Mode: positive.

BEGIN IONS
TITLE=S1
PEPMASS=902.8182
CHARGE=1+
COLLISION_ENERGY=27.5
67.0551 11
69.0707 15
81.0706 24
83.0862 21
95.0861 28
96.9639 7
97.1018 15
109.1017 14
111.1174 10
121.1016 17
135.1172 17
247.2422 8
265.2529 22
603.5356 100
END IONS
triacylglycerol; TG 54:3; C57H104O6; [M+NH4]+. Only the total of carbons and double bonds is known. RT = 0.7 min.
Assigned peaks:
- 603.5356: C39H71O4+
- 265.2529: C18H33O+
- 247.2422: C18H31+
- 111.1174: C8H15+
- 109.1017: C8H13+
- 97.1018: C7H13+
- 95.0861: C7H11+
- 83.0862: C6H11+
- 81.0706: C6H9+
- 69.0707: C5H9+
- 67.0551: C5H7+

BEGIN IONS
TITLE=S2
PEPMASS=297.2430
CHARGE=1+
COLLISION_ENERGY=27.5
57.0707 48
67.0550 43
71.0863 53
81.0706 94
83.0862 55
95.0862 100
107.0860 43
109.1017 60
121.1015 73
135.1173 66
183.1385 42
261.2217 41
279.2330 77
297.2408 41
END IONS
Ion formula C18H33O3+; adduct and structure open. (p = 1.00). RT = 0.6 min.
Assigned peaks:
- 297.2408: precursor
- 279.2330: C18H31O2+ loss of H2O
- 261.2217: C18H29O+ loss of 2 H2O
- 183.1385: C11H19O2+
- 109.1017: C8H13+
- 107.0860: C8H11+
- 95.0862: C7H11+
- 83.0862: C6H11+
- 81.0706: C6H9+
- 71.0863: C5H11+
- 67.0550: C5H7+
- 57.0707: C4H9+

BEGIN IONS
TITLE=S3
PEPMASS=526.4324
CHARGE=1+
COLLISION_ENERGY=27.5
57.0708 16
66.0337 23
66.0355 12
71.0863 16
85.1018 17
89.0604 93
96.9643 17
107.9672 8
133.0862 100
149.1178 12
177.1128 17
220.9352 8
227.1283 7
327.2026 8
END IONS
Ion formula C27H60NO8+; adduct and structure open. Likely class: Organooxygen compounds. (p = 0.94). RT = 0.5 min.
Assigned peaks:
- 327.2026: C14H31O8+
- 227.1283: C12H19O4+
- 85.1018: C6H13+
- 71.0863: C5H11+
- 57.0708: C4H9+

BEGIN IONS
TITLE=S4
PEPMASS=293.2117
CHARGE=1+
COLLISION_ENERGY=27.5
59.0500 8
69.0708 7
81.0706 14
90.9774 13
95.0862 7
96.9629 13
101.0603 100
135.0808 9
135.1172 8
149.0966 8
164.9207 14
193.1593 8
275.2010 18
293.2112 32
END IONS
Ion formula C18H29O3+; adduct and structure open. (p = 1.00). RT = 0.3 min.
Assigned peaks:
- 293.2112: precursor
- 275.2010: C18H27O2+ loss of H2O
- 193.1593: C13H21O+
- 149.0966: C10H13O+
- 135.0808: C9H11O+
- 101.0603: C5H9O2+
- 95.0862: C7H11+
- 81.0706: C6H9+
- 69.0708: C5H9+
- 59.0500: C3H7O+

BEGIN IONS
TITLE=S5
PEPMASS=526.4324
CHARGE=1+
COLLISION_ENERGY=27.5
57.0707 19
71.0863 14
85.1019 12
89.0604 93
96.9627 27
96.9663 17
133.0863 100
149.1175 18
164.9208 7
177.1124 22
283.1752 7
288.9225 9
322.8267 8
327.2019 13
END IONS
C27H60NO8+; most likely C27H56O8 as [M+NH4]+. No structure assigned. (p = 0.91). RT = 0.1 min.
Assigned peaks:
- 327.2019: C14H31O8+
- 85.1019: C6H13+
- 71.0863: C5H11+
- 57.0707: C4H9+
Structure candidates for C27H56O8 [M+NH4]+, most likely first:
- 0.30 CCCCCCCCCCCCCOCCOCCOCCOCCOCCOCCOCCO
- 0.07 CC(C)CCCCCCCCCCOCCOCCOCCOCCOCCOCCOCCO
- 0.63 not listed

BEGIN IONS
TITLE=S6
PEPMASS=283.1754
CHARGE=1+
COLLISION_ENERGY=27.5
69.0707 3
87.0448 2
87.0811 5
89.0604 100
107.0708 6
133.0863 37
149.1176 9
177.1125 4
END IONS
Ion formula C12H27O7+; adduct and structure open. Possibly formed in the source. (p = 1.00). RT = 0.8 min.
Assigned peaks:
- 177.1125: C8H17O4+
- 133.0863: C6H13O3+
- 107.0708: C4H11O3+
- 89.0604: C4H9O2+
- 87.0811: C5H11O+

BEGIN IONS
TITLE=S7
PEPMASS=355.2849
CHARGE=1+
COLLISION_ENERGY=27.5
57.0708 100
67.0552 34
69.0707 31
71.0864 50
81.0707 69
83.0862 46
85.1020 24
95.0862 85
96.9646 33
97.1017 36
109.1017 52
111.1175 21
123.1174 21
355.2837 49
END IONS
Ion formula C21H39O4+; adduct and structure open. (p = 1.00). RT = 0.2 min.
Assigned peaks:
- 355.2837: precursor
- 111.1175: C8H15+
- 109.1017: C8H13+
- 97.1017: C7H13+
- 95.0862: C7H11+
- 85.1020: C6H13+
- 83.0862: C6H11+
- 81.0707: C6H9+
- 71.0864: C5H11+
- 69.0707: C5H9+
- 67.0552: C5H7+
- 57.0708: C4H9+

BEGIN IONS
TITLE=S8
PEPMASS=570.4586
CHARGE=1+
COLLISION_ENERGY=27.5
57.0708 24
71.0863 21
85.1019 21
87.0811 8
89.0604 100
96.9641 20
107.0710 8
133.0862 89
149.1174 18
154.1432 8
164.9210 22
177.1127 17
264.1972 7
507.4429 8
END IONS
C29H64NO9+; most likely C29H60O9 as [M+NH4]+. No structure assigned. Likely class: Organooxygen compounds. (p = 0.91). RT = 0.3 min.
Assigned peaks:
- 264.1972: C16H26NO2+
- 177.1127: C8H17O4+
- 133.0862: C6H13O3+
- 107.0710: C4H11O3+
- 89.0604: C4H9O2+
- 87.0811: C5H11O+
- 85.1019: C6H13+
- 71.0863: C5H11+
- 57.0708: C4H9+
Structure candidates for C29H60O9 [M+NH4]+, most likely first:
- 0.12 CCCCCCCCCCCCCOCCOCCOCCOCCOCCOCCOCCOCCO
- 0.10 CCCCCCCCCCCC(C)OCCOCCOCCOCCOCCOCCOCCOCCO
- 0.05 CCCCCCCCCCOCCOCCOCCOCCOCCOCCOCCOCCOC(C)C
- 0.03 CC(C)CCCCCCCCCCOCCOCCOCCOCCOCCOCCOCCOCCO
- 0.70 not listed

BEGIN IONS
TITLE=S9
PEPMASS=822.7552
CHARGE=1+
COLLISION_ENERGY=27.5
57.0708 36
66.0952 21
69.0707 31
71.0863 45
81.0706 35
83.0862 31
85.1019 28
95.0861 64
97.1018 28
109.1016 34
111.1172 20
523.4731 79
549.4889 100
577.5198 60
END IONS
[M+NH4]+ of TG 48:1, C51H96O6 (rule-based lipid annotation). RT = 0.6 min.
Assigned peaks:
- 577.5198: C37H69O4+
- 549.4889: C35H65O4+
- 523.4731: C33H63O4+
- 111.1172: C8H15+
- 109.1016: C8H13+
- 97.1018: C7H13+
- 95.0861: C7H11+
- 85.1019: C6H13+
- 83.0862: C6H11+
- 81.0706: C6H9+
- 71.0863: C5H11+
- 69.0707: C5H9+
- 57.0708: C4H9+

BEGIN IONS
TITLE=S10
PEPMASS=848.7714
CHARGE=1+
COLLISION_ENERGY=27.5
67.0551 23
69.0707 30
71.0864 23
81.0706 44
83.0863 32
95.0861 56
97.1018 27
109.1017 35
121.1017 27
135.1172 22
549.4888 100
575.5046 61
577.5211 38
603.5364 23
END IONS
Level 3: TG 50:2 | C53H98O6 | [M+NH4]+. RT = 0.6 min.
Assigned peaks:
- 603.5364: C39H71O4+
- 577.5211: C37H69O4+
- 575.5046: C37H67O4+
- 549.4888: C35H65O4+
- 109.1017: C8H13+
- 97.1018: C7H13+
- 95.0861: C7H11+
- 83.0863: C6H11+
- 81.0706: C6H9+
- 71.0864: C5H11+
- 69.0707: C5H9+
- 67.0551: C5H7+

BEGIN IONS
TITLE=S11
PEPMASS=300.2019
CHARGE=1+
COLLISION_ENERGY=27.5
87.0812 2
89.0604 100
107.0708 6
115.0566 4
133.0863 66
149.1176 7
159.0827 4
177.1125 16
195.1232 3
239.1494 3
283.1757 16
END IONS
Hexaethylene glycol, OCCOCCOCCOCCOCCOCCO; C12H26O7, [M+NH4]+. No standard was run. (p = 0.93). RT = 0.8 min.
Assigned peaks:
- 283.1757: C12H27O7+ loss of NH3
- 133.0863: C6H13O3+ (piece *CCOCCOCCO)
- 107.0708: C4H11O3+ (piece *OCCOCCO)
- 89.0604: C4H9O2+ (piece *CCOCCO)
Structure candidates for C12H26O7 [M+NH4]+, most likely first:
- 0.93 Hexaethylene glycol, OCCOCCOCCOCCOCCOCCO
- 0.07 not listed

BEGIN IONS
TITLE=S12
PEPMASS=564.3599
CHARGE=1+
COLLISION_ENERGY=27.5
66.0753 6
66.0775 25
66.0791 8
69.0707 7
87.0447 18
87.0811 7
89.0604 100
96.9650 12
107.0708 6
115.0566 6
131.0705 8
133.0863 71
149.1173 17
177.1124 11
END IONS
dodecaethylene glycol, OCCOCCOCCOCCOCCOCCOCCOCCOCCOCCOCCOCCO; C24H50O13, [M+NH4]+. No standard was run. (p = 0.92). RT = 0.8 min.
Assigned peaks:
- 177.1124: C8H17O4+ (piece *CCOCCOCCOCCO)
- 133.0863: C6H13O3+ (piece *CCOCCOCCO)
- 131.0705: C6H11O3+
- 107.0708: C4H11O3+ (piece *OCCOCCO)
- 89.0604: C4H9O2+ (piece *CCOCCO)
- 87.0811: C5H11O+
- 87.0447: C4H7O2+
- 69.0707: C5H9+
Structure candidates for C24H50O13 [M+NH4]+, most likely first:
- 0.92 dodecaethylene glycol, OCCOCCOCCOCCOCCOCCOCCOCCOCCOCCOCCOCCO
- 0.08 not listed

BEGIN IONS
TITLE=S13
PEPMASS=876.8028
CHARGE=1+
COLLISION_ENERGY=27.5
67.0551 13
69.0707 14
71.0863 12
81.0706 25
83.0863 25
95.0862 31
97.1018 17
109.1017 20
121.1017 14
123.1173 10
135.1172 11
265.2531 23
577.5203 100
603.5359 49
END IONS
Level 3: TG 52:2 | C55H102O6 | [M+NH4]+. RT = 0.4 min.
Assigned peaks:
- 603.5359: C39H71O4+
- 577.5203: C37H69O4+
- 265.2531: C18H33O+
- 109.1017: C8H13+
- 97.1018: C7H13+
- 95.0862: C7H11+
- 83.0863: C6H11+
- 81.0706: C6H9+
- 71.0863: C5H11+
- 69.0707: C5H9+
- 67.0551: C5H7+

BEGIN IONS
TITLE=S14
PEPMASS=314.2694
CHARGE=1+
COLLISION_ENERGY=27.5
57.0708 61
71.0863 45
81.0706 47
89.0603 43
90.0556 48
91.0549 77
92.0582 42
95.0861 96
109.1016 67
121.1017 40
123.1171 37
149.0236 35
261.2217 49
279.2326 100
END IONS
Ion formula C18H36NO3+; adduct and structure open. (p = 1.00). RT = 0.6 min.
Assigned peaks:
- 279.2326: C18H31O2+ loss of H2O + NH3
- 261.2217: C18H29O+ loss of 2 H2O + NH3
- 109.1016: C8H13+
- 95.0861: C7H11+
- 91.0549: C7H7+
- 81.0706: C6H9+
- 71.0863: C5H11+
- 57.0708: C4H9+

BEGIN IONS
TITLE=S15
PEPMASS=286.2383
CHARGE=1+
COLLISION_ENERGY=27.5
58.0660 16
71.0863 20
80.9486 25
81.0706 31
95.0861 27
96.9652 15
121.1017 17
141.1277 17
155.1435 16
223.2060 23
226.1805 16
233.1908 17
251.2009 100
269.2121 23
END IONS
C16H32NO3+; most likely C16H28O3 as [M+NH4]+. No structure assigned. (p = 0.94). RT = 0.3 min.
Assigned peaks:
- 269.2121: C16H29O3+ loss of NH3
- 251.2009: C16H27O2+ loss of H2O + NH3
- 233.1908: C16H25O+ loss of 2 H2O + NH3
- 226.1805: C13H24NO2+ loss of C3H8O
- 223.2060: C15H27O+ loss of CH5NO2
- 155.1435: C10H19O+
- 141.1277: C9H17O+
- 95.0861: C7H11+
- 81.0706: C6H9+
- 71.0863: C5H11+

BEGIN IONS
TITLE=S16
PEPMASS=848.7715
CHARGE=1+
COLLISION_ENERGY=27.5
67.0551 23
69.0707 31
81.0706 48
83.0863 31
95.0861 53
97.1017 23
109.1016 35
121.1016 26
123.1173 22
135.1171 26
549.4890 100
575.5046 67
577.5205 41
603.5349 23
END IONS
[M+NH4]+ of TG 50:2, C53H98O6 (rule-based lipid annotation). RT = 0.3 min.
Assigned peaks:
- 577.5205: C37H69O4+
- 575.5046: C37H67O4+
- 549.4890: C35H65O4+
- 109.1016: C8H13+
- 97.1017: C7H13+
- 95.0861: C7H11+
- 83.0863: C6H11+
- 81.0706: C6H9+
- 69.0707: C5H9+
- 67.0551: C5H7+

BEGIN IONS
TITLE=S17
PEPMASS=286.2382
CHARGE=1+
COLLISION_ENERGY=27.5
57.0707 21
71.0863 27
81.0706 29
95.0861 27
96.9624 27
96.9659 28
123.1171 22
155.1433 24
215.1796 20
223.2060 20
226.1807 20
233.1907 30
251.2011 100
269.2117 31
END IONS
C16H32NO3+; most likely C16H28O3 as [M+NH4]+. No structure assigned. (p = 0.93). RT = 0.6 min.
Assigned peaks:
- 269.2117: C16H29O3+ loss of NH3
- 251.2011: C16H27O2+ loss of H2O + NH3
- 233.1907: C16H25O+ loss of 2 H2O + NH3
- 226.1807: C13H24NO2+ loss of C3H8O
- 223.2060: C15H27O+ loss of CH5NO2
- 215.1796: C16H23+ loss of H9NO3
- 155.1433: C10H19O+
- 95.0861: C7H11+
- 81.0706: C6H9+
- 71.0863: C5H11+
- 57.0707: C4H9+

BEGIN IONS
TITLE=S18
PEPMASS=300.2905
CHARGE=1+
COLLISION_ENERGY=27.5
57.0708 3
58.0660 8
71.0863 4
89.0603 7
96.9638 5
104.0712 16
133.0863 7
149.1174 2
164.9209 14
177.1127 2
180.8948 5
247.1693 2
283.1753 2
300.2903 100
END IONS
Ion formula C18H38NO2+; adduct and structure open. (p = 0.99). RT = 0.4 min.
Assigned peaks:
- 300.2903: precursor
- 104.0712: C4H10NO2+
- 71.0863: C5H11+
- 58.0660: C3H8N+
- 57.0708: C4H9+

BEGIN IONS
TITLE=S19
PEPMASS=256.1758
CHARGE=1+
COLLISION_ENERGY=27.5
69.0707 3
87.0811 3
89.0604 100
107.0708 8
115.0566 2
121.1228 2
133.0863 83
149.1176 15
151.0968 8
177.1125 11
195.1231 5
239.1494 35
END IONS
pentaethylene glycol, OCCOCCOCCOCCOCCO; C10H22O6, [M+NH4]+. No standard was run. (p = 0.90). RT = 0.8 min.
Assigned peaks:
- 239.1494: C10H23O6+ loss of NH3
- 195.1231: C8H19O5+ (piece *OCCOCCOCCOCCO)
- 177.1125: C8H17O4+ (piece *CCOCCOCCOCCO)
- 151.0968: C6H15O4+ (piece *OCCOCCOCCO)
- 133.0863: C6H13O3+ (piece *CCOCCOCCO)
- 107.0708: C4H11O3+ (piece *OCCOCCO)
- 89.0604: C4H9O2+ (piece *CCOCCO)
Structure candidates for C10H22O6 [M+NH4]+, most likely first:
- 0.90 pentaethylene glycol, OCCOCCOCCOCCOCCO
- 0.10 not listed

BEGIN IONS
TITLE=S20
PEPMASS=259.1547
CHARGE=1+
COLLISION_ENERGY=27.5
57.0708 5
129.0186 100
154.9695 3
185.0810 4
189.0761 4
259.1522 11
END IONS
C13H23O5+; most likely C13H22O5 as [M+H]+. No structure assigned. (p = 0.97). RT = 0.5 min.
Assigned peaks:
- 259.1522: precursor
- 185.0810: C9H13O4+ loss of C4H10O
- 129.0186: C5H5O4+
- 57.0708: C4H9+
Structure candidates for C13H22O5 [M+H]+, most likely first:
- 0.07 bis(2-methylpropyl) 3-oxopentanedioate, CC(C)COC(=O)CC(=O)CC(=O)OCC(C)C
- 0.07 dibutyl 3-oxopentanedioate, CCCCOC(=O)CC(=O)CC(=O)OCCCC
- 0.06 dibutyl 2-acetylpropanedioate, CCCCOC(=O)C(C(C)=O)C(=O)OCCCC
- 0.05 bis(2-methylpropyl) 2-acetylpropanedioate, CC(=O)C(C(=O)OCC(C)C)C(=O)OCC(C)C
- 0.75 not listed

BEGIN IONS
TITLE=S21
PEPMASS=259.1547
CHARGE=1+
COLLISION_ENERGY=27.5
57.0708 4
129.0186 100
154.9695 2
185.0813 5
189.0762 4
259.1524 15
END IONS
C13H23O5+; most likely C13H22O5 as [M+H]+. No structure assigned. (p = 0.97). RT = 0.2 min.
Assigned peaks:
- 259.1524: precursor
- 189.0762: C8H13O5+ loss of C5H10
- 185.0813: C9H13O4+ loss of C4H10O
- 129.0186: C5H5O4+
- 57.0708: C4H9+
Structure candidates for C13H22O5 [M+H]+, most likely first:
- 0.07 bis(2-methylpropyl) 3-oxopentanedioate, CC(C)COC(=O)CC(=O)CC(=O)OCC(C)C
- 0.07 dibutyl 3-oxopentanedioate, CCCCOC(=O)CC(=O)CC(=O)OCCCC
- 0.06 dibutyl 2-acetylpropanedioate, CCCCOC(=O)C(C(C)=O)C(=O)OCCCC
- 0.05 bis(2-methylpropyl) 2-acetylpropanedioate, CC(=O)C(C(=O)OCC(C)C)C(=O)OCC(C)C
- 0.75 not listed

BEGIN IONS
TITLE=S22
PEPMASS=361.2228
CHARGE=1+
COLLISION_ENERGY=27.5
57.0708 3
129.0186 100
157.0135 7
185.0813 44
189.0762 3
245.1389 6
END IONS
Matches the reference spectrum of Tributyl citrate. Formula C18H32O7, ion [M+H]+, structure C(C)CCOC(=O)CC(O)(CC(=O)OCCCC)C(=O)OCCCC. RT = 0.4 min.
Assigned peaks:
- 185.0813: C9H13O4+
- 157.0135: C6H5O5+
- 129.0186: C5H5O4+
- 57.0708: C4H9+ (piece *CCCC)

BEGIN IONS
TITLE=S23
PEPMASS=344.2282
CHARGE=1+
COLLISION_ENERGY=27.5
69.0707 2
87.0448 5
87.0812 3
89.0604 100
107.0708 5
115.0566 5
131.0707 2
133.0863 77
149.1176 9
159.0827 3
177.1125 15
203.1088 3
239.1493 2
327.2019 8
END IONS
heptaethylene glycol, OCCOCCOCCOCCOCCOCCOCCO; C14H30O8, [M+NH4]+. No standard was run. Likely class: Organooxygen compounds. (p = 0.94). RT = 0.8 min.
Assigned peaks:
- 327.2019: C14H31O8+ loss of NH3
- 177.1125: C8H17O4+ (piece *CCOCCOCCOCCO)
- 133.0863: C6H13O3+ (piece *CCOCCOCCO)
- 107.0708: C4H11O3+ (piece *OCCOCCO)
- 89.0604: C4H9O2+ (piece *CCOCCO)
- 87.0448: C4H7O2+
Structure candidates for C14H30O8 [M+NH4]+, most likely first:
- 0.94 heptaethylene glycol, OCCOCCOCCOCCOCCOCCOCCO
- 0.06 not listed

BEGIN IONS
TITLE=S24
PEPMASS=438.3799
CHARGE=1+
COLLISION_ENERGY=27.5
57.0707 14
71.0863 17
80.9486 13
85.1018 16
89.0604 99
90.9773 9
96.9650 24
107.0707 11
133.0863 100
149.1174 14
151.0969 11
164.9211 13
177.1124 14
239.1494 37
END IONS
C23H52NO6+; most likely C23H48O6 as [M+NH4]+. No structure assigned. Likely class: Organooxygen compounds. (p = 0.91). RT = 0.7 min.
Assigned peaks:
- 239.1494: C10H23O6+
- 151.0969: C6H15O4+
- 107.0707: C4H11O3+
- 85.1018: C6H13+
- 71.0863: C5H11+
- 57.0707: C4H9+
Structure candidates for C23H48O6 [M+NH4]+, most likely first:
- 0.30 2-[2-[2-[2-(2-tridecoxyethoxy)ethoxy]ethoxy]ethoxy]ethanol, CCCCCCCCCCCCCOCCOCCOCCOCCOCCO
- 0.07 CCCCCCCCCCCC(C)OCCOCCOCCOCCOCCO (in silico)
- 0.63 not listed

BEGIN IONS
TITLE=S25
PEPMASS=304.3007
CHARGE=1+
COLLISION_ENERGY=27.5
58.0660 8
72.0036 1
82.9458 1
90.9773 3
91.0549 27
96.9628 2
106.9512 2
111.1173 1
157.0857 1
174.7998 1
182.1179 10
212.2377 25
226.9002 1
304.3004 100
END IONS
Benzododecinium, CCCCCCCCCCCC[N+](C)(C)Cc1ccccc1 or a close isomer (C21H38N, [M]+). Likely class: Benzene and substituted derivatives. (p = 0.98). RT = 0.5 min.
Assigned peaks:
- 304.3004: precursor
- 212.2377: C14H30N+ loss of C7H8
- 111.1173: C8H15+
- 91.0549: C7H7+
- 58.0660: C3H8N+
Structure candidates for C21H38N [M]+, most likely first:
- 0.98 Benzododecinium, CCCCCCCCCCCC[N+](C)(C)Cc1ccccc1
- 0.02 not listed

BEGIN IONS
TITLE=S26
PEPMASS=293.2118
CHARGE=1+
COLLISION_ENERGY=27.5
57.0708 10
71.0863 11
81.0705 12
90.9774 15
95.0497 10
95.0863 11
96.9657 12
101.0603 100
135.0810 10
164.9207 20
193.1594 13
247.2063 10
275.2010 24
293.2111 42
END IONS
Ion formula C18H29O3+; adduct and structure open. (p = 1.00). RT = 0.7 min.
Assigned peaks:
- 293.2111: precursor
- 275.2010: C18H27O2+ loss of H2O
- 247.2063: C17H27O+ loss of CH2O2
- 193.1594: C13H21O+
- 135.0810: C9H11O+
- 101.0603: C5H9O2+
- 95.0863: C7H11+
- 95.0497: C6H7O+
- 81.0705: C6H9+
- 71.0863: C5H11+
- 57.0708: C4H9+

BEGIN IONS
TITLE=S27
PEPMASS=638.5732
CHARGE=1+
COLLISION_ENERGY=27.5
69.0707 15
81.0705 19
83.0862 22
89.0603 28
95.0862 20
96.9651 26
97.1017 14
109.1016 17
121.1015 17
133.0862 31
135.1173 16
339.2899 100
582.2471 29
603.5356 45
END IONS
DG 18:1_18:1, C39H72O5, [M+NH4]+; diacylglycerol by its class-specific fragments. RT = 0.7 min.
Assigned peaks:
- 603.5356: C39H71O4+ loss of H2O + NH3
- 339.2899: C21H39O3+
- 109.1016: C8H13+
- 97.1017: C7H13+
- 95.0862: C7H11+
- 83.0862: C6H11+
- 81.0705: C6H9+
- 69.0707: C5H9+

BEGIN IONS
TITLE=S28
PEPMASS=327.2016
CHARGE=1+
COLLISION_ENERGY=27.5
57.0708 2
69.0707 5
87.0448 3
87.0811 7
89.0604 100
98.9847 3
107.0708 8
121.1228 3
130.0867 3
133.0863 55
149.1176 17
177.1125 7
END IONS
heptaethylene glycol, OCCOCCOCCOCCOCCOCCOCCO; C14H30O8, [M+H]+. No standard was run. Likely class: Organooxygen compounds. (p = 0.95). RT = 0.8 min.
Assigned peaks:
- 177.1125: C8H17O4+ (piece *CCOCCOCCOCCO)
- 133.0863: C6H13O3+ (piece *CCOCCOCCO)
- 107.0708: C4H11O3+ (piece *OCCOCCO)
- 89.0604: C4H9O2+ (piece *CCOCCO)
- 87.0811: C5H11O+
- 69.0707: C5H9+
Structure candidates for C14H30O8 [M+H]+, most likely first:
- 0.95 heptaethylene glycol, OCCOCCOCCOCCOCCOCCOCCO
- 0.05 not listed

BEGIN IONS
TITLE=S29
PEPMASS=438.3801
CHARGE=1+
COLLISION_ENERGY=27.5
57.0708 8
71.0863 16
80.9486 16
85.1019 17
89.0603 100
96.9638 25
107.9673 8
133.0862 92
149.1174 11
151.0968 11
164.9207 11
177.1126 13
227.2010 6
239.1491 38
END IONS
C23H52NO6+; most likely C23H48O6 as [M+NH4]+. No structure assigned. Likely class: Organooxygen compounds. (p = 0.93). RT = 0.3 min.
Assigned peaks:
- 239.1491: C10H23O6+
- 227.2010: C14H27O2+
- 151.0968: C6H15O4+
- 85.1019: C6H13+
- 71.0863: C5H11+
- 57.0708: C4H9+
Structure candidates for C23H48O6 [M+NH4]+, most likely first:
- 0.30 2-[2-[2-[2-(2-tridecoxyethoxy)ethoxy]ethoxy]ethoxy]ethanol, CCCCCCCCCCCCCOCCOCCOCCOCCOCCO
- 0.07 CCCCCCCCCCCC(C)OCCOCCOCCOCCOCCO (in silico)
- 0.63 not listed

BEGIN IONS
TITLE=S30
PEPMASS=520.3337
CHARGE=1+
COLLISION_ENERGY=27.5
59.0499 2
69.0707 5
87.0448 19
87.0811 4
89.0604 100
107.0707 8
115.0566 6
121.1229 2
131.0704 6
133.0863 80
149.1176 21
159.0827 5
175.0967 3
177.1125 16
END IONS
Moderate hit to undecaethylene glycol, OCCOCCOCCOCCOCCOCCOCCOCCOCCOCCOCCO; C22H46O12 as [M+NH4]+. The formula is firmer than the structure. RT = 0.8 min.
Assigned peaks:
- 177.1125: C8H17O4+
- 175.0967: C8H15O4+
- 133.0863: C6H13O3+
- 131.0704: C6H11O3+
- 89.0604: C4H9O2+
- 87.0448: C4H7O2+

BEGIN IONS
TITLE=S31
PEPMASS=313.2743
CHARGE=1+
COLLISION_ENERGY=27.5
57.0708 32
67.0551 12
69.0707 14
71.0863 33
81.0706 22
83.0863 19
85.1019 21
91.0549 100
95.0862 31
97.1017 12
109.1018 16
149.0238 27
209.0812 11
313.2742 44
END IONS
Ion formula C19H37O3+; adduct and structure open. Possibly formed in the source. (p = 1.00). RT = 0.2 min.
Assigned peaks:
- 313.2742: precursor
- 109.1018: C8H13+
- 97.1017: C7H13+
- 95.0862: C7H11+
- 91.0549: C7H7+
- 85.1019: C6H13+
- 83.0863: C6H11+
- 81.0706: C6H9+
- 71.0863: C5H11+
- 69.0707: C5H9+
- 67.0551: C5H7+
- 57.0708: C4H9+

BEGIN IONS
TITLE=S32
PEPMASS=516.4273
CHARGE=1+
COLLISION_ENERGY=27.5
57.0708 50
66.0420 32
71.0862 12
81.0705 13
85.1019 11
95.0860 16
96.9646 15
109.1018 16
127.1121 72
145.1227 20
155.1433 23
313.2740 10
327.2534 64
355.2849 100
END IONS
C29H58NO6+; most likely C29H54O6 as [M+NH4]+. No structure assigned. (p = 0.97). RT = 0.6 min.
Assigned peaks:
- 355.2849: C21H39O4+
- 327.2534: C19H35O4+
- 155.1433: C10H19O+
- 145.1227: C8H17O2+
- 127.1121: C8H15O+
- 109.1018: C8H13+
- 95.0860: C7H11+
- 85.1019: C6H13+
- 81.0705: C6H9+
- 71.0862: C5H11+
- 57.0708: C4H9+

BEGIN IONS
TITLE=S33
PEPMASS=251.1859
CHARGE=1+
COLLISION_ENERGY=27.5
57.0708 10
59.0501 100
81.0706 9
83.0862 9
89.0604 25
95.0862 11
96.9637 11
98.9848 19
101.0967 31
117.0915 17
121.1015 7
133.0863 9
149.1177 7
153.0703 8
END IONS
C12H27O5+; most likely C12H26O5 as [M+H]+. No structure assigned. (p = 0.98). RT = 0.2 min.
Assigned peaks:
- 133.0863: C6H13O3+
- 117.0915: C6H13O2+
- 101.0967: C6H13O+
- 95.0862: C7H11+
- 89.0604: C4H9O2+
- 83.0862: C6H11+
- 81.0706: C6H9+
- 59.0501: C3H7O+
- 57.0708: C4H9+

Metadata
Organism or sample type: Homo sapiens
Acquired on: Thermo Q Exactive Orbitrap
Clinical group: healthy
Material: adipose tissue
Extract: hexane phase (neutral lipids)
This injection: sample source: Abdominal WAT; chromatography: Reversed phase; Thermo Accucore C18 (150 x 2.1mm,2.6um); extraction phase: HEX
Title: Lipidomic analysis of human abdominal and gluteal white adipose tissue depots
